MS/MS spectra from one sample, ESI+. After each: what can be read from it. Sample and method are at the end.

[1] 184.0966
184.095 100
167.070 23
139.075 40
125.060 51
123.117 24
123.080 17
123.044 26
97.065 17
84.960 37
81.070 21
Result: Ion formula C9H14NO3+; adduct and structure open. Retention time: 2.8 min.
Fragment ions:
- 81.070: C6H9+ loss of C3H5NO3
- 97.065: C6H9O+ loss of C3H5NO2
- 123.044: C7H7O2+ loss of C2H7NO
- 123.080: C8H11O+ loss of CH3NO2
- 125.060: C7H9O2+ loss of C2H5NO
- 139.075: C8H11O2+ loss of CH3NO
- 167.070: C9H11O3+ loss of NH3
- 184.095: C9H14NO3+ precursor

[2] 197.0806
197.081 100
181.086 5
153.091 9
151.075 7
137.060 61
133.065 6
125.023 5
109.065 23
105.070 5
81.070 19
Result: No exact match. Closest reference: Terrein, CCCC1CC(=O)C(=O)C1=O ([M+H]+ 155.0703), shifted by +42.0106 (+C2H2O). So [M+H]+ of C10H12O4. The formula is firmer than the structure. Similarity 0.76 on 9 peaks. Retention time: 2.8 min.
Fragment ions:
- 81.070: C6H9+ loss of C4H4O4
- 109.065: C7H9O+ loss of C3H4O3
- 133.065: C9H9O+ loss of CH2O2 + H2O
- 137.060: C8H9O2+ loss of C2H4O2
- 151.075: C9H11O2+ loss of CH2O2
- 197.081: C10H13O4+ precursor

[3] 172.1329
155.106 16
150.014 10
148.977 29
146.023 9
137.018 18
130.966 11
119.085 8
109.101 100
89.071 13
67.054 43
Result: Ion C9H18NO2+, likely [M+NH4]+ of C9H14O2; structure open. Retention time: 2.8 min.
Fragment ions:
- 67.054: C5H7+ loss of C4H11NO2
- 109.101: C8H13+ loss of CH5NO2
- 119.085: C9H11+ loss of 2 H2O + NH3
- 155.106: C9H15O2+ loss of NH3

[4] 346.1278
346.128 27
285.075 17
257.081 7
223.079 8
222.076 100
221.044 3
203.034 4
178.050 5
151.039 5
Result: Ion C18H20NO6+, likely [M+H]+ of C18H19NO6; structure open. Retention time: 2.8 min.
Fragment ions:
- 151.039: C8H7O3+ loss of C10H13NO3
- 178.050: C9H8NO3+ loss of C9H12O3
- 203.034: C11H7O4+ loss of C7H13NO2
- 222.076: C11H12NO4+ loss of C7H8O2
- 257.081: C15H13O4+ loss of C3H7NO2
- 285.075: C16H13O5+ loss of C2H7NO
- 346.128: C18H20NO6+ precursor

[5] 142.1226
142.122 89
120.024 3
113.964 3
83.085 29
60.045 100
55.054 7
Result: Ion C8H16NO+, likely [M+H]+ of C8H15NO; structure open. Retention time: 2.8 min.
Fragment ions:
- 55.054: C4H7+ loss of C4H9NO
- 60.045: C2H6NO+ loss of C6H10
- 83.085: C6H11+ loss of C2H5NO
- 142.122: C8H16NO+ precursor
Structure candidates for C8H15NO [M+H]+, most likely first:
- N-Cyclohexylacetamide, CC(=O)NC1CCCCC1, p=47%
- other, p=53%

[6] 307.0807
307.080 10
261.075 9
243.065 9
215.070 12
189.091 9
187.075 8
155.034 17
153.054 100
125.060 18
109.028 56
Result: Ion formula C15H15O7+; adduct and structure open. Retention time: 2.8 min.
Fragment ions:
- 109.028: C6H5O2+ loss of C9H10O5
- 125.060: C7H9O2+ loss of C8H6O5
- 153.054: C8H9O3+ loss of C7H6O4
- 155.034: C7H7O4+ loss of C8H8O3
- 187.075: C12H11O2+ loss of C3H4O5
- 189.091: C12H13O2+ loss of C3H2O5
- 215.070: C13H11O3+ loss of C2H4O4
- 243.065: C14H11O4+ loss of CH2O2 + H2O
- 261.075: C14H13O5+ loss of CH2O2
- 307.080: C15H15O7+ precursor

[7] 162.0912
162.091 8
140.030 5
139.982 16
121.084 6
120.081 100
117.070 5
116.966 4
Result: Ion formula C10H12NO+; adduct and structure open. May be an in-source fragment. Retention time: 2.8 min.
Fragment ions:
- 117.070: C9H9+ loss of CH3NO
- 120.081: C8H10N+ loss of C2H2O
- 162.091: C10H12NO+ precursor

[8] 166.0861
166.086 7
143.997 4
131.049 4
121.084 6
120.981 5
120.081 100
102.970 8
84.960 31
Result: Ion formula C9H12NO2+; adduct and structure open. May be an in-source fragment. Retention time: 2.9 min.
Fragment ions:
- 120.081: C8H10N+ loss of CH2O2
- 166.086: C9H12NO2+ precursor

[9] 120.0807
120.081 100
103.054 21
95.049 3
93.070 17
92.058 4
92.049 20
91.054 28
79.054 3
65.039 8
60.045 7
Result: Ion formula C8H10N+; adduct and structure open. Retention time: 2.9 min.
Fragment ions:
- 65.039: C5H5+ loss of C3H5N
- 79.054: C6H7+ loss of C2H3N
- 91.054: C7H7+ loss of CH3N
- 92.049: C6H6N+ loss of C2H4
- 93.070: C7H9+ loss of HCN
- 103.054: C8H7+ loss of NH3
- 120.081: C8H10N+ precursor

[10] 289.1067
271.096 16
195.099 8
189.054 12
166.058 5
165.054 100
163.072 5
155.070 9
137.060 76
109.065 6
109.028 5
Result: Ion formula C16H17O5+; adduct and structure open. Retention time: 2.9 min.
Fragment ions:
- 109.028: C6H5O2+ loss of C10H12O3
- 109.065: C7H9O+ loss of C9H8O4
- 137.060: C8H9O2+ loss of C8H8O3
- 155.070: C8H11O3+ loss of C8H6O2
- 165.054: C9H9O3+ loss of C7H8O2
- 189.054: C11H9O3+ loss of C5H8O2
- 271.096: C16H15O4+ loss of H2O

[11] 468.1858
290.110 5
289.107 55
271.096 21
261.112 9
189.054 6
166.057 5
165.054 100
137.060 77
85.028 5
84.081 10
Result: Ion C22H30NO10+, likely [M+NH4]+ of C22H26O10; structure open. Retention time: 2.9 min.
Fragment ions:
- 85.028: C4H5O2+
- 137.060: C8H9O2+
- 165.054: C9H9O3+
- 189.054: C11H9O3+
- 261.112: C15H17O4+
- 271.096: C16H15O4+ loss of C6H15NO6
- 289.107: C16H17O5+ loss of C6H13NO5

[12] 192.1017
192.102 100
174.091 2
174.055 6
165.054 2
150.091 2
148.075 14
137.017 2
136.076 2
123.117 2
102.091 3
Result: Ion formula C11H14NO2+; adduct and structure open. Retention time: 3.0 min.
Fragment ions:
- 136.076: C8H10NO+ loss of C3H4O
- 148.075: C9H10NO+ loss of C2H4O
- 150.091: C9H12NO+ loss of C2H2O
- 174.091: C11H12NO+ loss of H2O
- 192.102: C11H14NO2+ precursor

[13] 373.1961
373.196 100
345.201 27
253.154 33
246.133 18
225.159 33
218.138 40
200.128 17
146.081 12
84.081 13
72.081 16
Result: Ion C17H29N2O7+, likely [M+H]+ of C17H28N2O7; structure open. Retention time: 3.1 min.
Fragment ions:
- 72.081: C4H10N+
- 84.081: C5H10N+
- 146.081: C6H12NO3+
- 200.128: C10H18NO3+ loss of C7H11NO4
- 218.138: C10H20NO4+ loss of C7H9NO3
- 225.159: C12H21N2O2+ loss of C5H8O5
- 246.133: C11H20NO5+ loss of C6H9NO2
- 253.154: C13H21N2O3+ loss of C4H8O4
- 345.201: C16H29N2O6+ loss of CO
- 373.196: C17H29N2O7+ precursor

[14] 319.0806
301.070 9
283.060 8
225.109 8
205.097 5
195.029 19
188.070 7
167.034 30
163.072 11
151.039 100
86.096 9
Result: Ion C16H15O7+, likely [M+H]+ of C16H14O7; structure open. Retention time: 3.1 min.
Fragment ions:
- 151.039: C8H7O3+ loss of C8H8O4
- 167.034: C8H7O4+ loss of C8H8O3
- 195.029: C9H7O5+ loss of C7H8O2
- 283.060: C16H11O5+ loss of 2 H2O
- 301.070: C16H13O6+ loss of H2O
Structure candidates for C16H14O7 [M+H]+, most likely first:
- Octoketide 4b, Cc1cc(O)cc2c1C(=O)CC(O)(Cc1cc(=O)cc(O)o1)O2, p=10%
- other, p=90%

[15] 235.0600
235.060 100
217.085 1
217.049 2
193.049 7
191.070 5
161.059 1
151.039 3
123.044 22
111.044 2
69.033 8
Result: Ion C12H11O5+, likely [M+H]+ of C12H10O5; structure open. Retention time: 3.2 min.
Fragment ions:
- 69.033: C4H5O+ loss of C8H6O4
- 111.044: C6H7O2+ loss of C6H4O3
- 123.044: C7H7O2+ loss of C5H4O3
- 151.039: C8H7O3+ loss of C4H4O2
- 161.059: C10H9O2+ loss of C2H2O3
- 191.070: C11H11O3+ loss of CO2
- 193.049: C10H9O4+ loss of C2H2O
- 217.049: C12H9O4+ loss of H2O
- 235.060: C12H11O5+ precursor

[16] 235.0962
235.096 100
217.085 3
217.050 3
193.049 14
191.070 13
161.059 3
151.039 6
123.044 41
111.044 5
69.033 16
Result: Ion formula C13H15O4+; adduct and structure open. Retention time: 3.2 min.
Fragment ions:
- 69.033: C4H5O+ loss of C9H10O3
- 111.044: C6H7O2+ loss of C7H8O2
- 123.044: C7H7O2+ loss of C6H8O2
- 151.039: C8H7O3+ loss of C5H8O
- 161.059: C10H9O2+ loss of C3H6O2
- 191.070: C11H11O3+ loss of C2H4O
- 193.049: C10H9O4+ loss of C3H6
- 217.085: C13H13O3+ loss of H2O
- 235.096: C13H15O4+ precursor

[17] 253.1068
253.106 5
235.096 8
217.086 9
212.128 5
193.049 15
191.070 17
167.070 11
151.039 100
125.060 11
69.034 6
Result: Ion C13H17O5+, likely [M+H]+ of C13H16O5; structure open. Likely class: Organooxygen compounds. Retention time: 3.2 min.
Fragment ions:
- 69.034: C4H5O+ loss of C9H12O4
- 125.060: C7H9O2+ loss of C6H8O3
- 151.039: C8H7O3+ loss of C5H10O2
- 167.070: C9H11O3+ loss of C4H6O2
- 191.070: C11H11O3+ loss of C2H6O2
- 193.049: C10H9O4+ loss of C3H8O
- 217.086: C13H13O3+ loss of 2 H2O
- 235.096: C13H15O4+ loss of H2O
- 253.106: C13H17O5+ precursor

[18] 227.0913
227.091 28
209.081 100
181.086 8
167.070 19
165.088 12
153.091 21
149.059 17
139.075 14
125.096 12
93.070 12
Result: Ion C11H15O5+, likely [M+H]+ of C11H14O5; structure open. Likely class: Pyrans. Retention time: 3.3 min.
Fragment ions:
- 93.070: C7H9+ loss of C4H6O5
- 125.096: C8H13O+ loss of C3H2O4
- 139.075: C8H11O2+ loss of C3H4O3
- 149.059: C9H9O2+ loss of C2H6O3
- 153.091: C9H13O2+ loss of C2H2O3
- 167.070: C9H11O3+ loss of C2H4O2
- 181.086: C10H13O3+ loss of CH2O2
- 209.081: C11H13O4+ loss of H2O
- 227.091: C11H15O5+ precursor

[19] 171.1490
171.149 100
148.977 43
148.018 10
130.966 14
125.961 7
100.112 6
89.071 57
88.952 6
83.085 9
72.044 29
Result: Ion formula C9H19N2O+; adduct and structure open. Retention time: 3.3 min.
Fragment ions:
- 72.044: C3H6NO+ loss of C6H13N
- 83.085: C6H11+ loss of C3H8N2O
- 89.071: C3H9N2O+ loss of C6H10
- 100.112: C6H14N+ loss of C3H5NO
- 171.149: C9H19N2O+ precursor
Structure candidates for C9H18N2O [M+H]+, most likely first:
- 3-Cyclohexyl-1,1-dimethylurea, CN(C)C(=O)NC1CCCCC1, p=18%
- other, p=82%

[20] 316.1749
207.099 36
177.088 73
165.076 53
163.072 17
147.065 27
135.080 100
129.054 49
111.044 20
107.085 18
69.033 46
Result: Ion C15H26NO6+, likely [M+NH4]+ of C15H22O6; structure open. Retention time: 3.3 min.
Fragment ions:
- 69.033: C4H5O+
- 107.085: C8H11+
- 111.044: C6H7O2+
- 129.054: C6H9O3+ loss of C9H17NO3
- 135.080: C9H11O+ loss of C6H15NO5
- 147.065: C6H11O4+ loss of C9H15NO2
- 165.076: C6H13O5+ loss of C9H13NO

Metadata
Organism: Alternaria
Mass spectrometer: Q Exactive
Time: 3 weeks
Method: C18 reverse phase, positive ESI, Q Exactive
Extract: ethyl acetate
Material: fungal culture extract
Study: Chemical and Genetic Fungal Diversity
Repository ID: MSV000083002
